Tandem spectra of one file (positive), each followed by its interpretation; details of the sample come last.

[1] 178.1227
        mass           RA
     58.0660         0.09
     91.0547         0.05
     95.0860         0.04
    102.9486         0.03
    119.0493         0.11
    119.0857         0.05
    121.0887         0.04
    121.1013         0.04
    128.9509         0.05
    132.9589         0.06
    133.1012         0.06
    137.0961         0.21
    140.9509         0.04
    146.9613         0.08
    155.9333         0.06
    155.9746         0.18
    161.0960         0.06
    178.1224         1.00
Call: Ion formula C11H16NO+; adduct and structure open. Estimated probability 0.91. It comes off at 14.7 min.
Peak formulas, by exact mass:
58.0660: C3H8N+ (loss of C8H8O)
91.0547: C7H7+ (loss of C4H9NO)
95.0860: C7H11+ (loss of C4H5NO)
119.0493: C8H7O+ (loss of C3H9N)
119.0857: C9H11+ (loss of C2H5NO)
137.0961: C9H13O+ (loss of C2H3N)
161.0960: C11H13O+ (loss of NH3)
178.1224: C11H16NO+ precursor

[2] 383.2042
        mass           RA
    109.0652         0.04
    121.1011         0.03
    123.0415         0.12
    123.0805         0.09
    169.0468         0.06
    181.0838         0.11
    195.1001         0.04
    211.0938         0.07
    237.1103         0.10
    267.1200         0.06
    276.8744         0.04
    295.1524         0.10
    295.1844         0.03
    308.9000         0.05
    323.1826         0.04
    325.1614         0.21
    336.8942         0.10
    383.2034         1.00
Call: Likely formula C18H32O7 ([M+Na]+, ion C18H32NaO7+). Estimated probability 0.91. It comes off at 14.8 min.
Peak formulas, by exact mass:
109.0652: C7H9O+
123.0415: C5H8NaO2+
169.0468: C6H10NaO4+
181.0838: C8H14NaO3+
195.1001: C9H16NaO3+ (loss of C9H16O4)
211.0938: C9H16NaO4+ (loss of C9H16O3)
237.1103: C11H18NaO4+ (loss of C7H14O3)
267.1200: C12H20NaO5+ (loss of C6H12O2)
295.1524: C14H24NaO5+ (loss of C4H8O2)
323.1826: C16H28NaO5+ (loss of C2H4O2)
325.1614: C15H26NaO6+ (loss of C3H6O)
383.2034: C18H32NaO7+ precursor

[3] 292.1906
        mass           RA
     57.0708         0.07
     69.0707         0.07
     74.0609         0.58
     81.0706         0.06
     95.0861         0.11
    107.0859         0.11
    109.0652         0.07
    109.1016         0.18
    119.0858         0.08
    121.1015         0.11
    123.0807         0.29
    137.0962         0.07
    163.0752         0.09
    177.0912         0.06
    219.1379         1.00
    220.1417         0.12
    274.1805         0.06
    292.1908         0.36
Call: Ion formula C17H26NO3+; adduct and structure open. Estimated probability 0.98. It comes off at 14.6 min.
Peak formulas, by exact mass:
57.0708: C4H9+
69.0707: C5H9+
74.0609: C3H8NO+
81.0706: C6H9+
95.0861: C7H11+ (loss of C10H15NO3)
107.0859: C8H11+ (loss of C9H15NO3)
109.0652: C7H9O+ (loss of C10H17NO2)
109.1016: C8H13+ (loss of C9H13NO3)
119.0858: C9H11+ (loss of C8H15NO3)
137.0962: C9H13O+ (loss of C8H13NO2)
163.0752: C10H11O2+ (loss of C7H15NO)
177.0912: C11H13O2+ (loss of C6H13NO)
219.1379: C14H19O2+ (loss of C3H7NO)
274.1805: C17H24NO2+ (loss of H2O)
292.1908: C17H26NO3+ precursor

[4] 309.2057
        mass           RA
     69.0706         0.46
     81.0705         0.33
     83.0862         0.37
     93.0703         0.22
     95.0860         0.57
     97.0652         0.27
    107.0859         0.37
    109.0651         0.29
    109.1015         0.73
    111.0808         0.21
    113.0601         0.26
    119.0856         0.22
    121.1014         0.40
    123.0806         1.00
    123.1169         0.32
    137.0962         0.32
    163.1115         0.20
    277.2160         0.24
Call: Ion formula C18H29O4+; adduct and structure open. Estimated probability 0.99. It comes off at 13.4 min.
Peak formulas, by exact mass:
69.0706: C5H9+
81.0705: C6H9+
83.0862: C6H11+
93.0703: C7H9+
95.0860: C7H11+
97.0652: C6H9O+
107.0859: C8H11+
109.0651: C7H9O+
109.1015: C8H13+
111.0808: C7H11O+ (loss of C11H18O3)
113.0601: C6H9O2+ (loss of C12H20O2)
119.0856: C9H11+ (loss of C9H18O4)
123.1169: C9H15+ (loss of C9H14O4)
137.0962: C9H13O+ (loss of C9H16O3)
163.1115: C11H15O+ (loss of C7H14O3)

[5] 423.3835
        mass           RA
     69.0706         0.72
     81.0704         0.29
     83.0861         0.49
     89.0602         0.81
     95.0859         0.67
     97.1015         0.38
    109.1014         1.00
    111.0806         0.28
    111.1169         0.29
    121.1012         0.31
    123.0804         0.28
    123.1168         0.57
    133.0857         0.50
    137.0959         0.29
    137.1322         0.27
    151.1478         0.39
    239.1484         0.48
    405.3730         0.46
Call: Likely formula C27H50O3 ([M+H]+, ion C27H51O3+). Estimated probability 0.90. It comes off at 13.4 min.
Peak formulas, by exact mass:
69.0706: C5H9+
81.0704: C6H9+
83.0861: C6H11+
95.0859: C7H11+
97.1015: C7H13+
109.1014: C8H13+
111.0806: C7H11O+
111.1169: C8H15+
123.1168: C9H15+
137.0959: C9H13O+
137.1322: C10H17+
151.1478: C11H19+
405.3730: C27H49O2+ (loss of H2O)

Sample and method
Listed for the study as a whole: Synechococcus, environmental samples
Acquired on: Q Exactive
Sample: method: Pos mode, MS2
Dataset: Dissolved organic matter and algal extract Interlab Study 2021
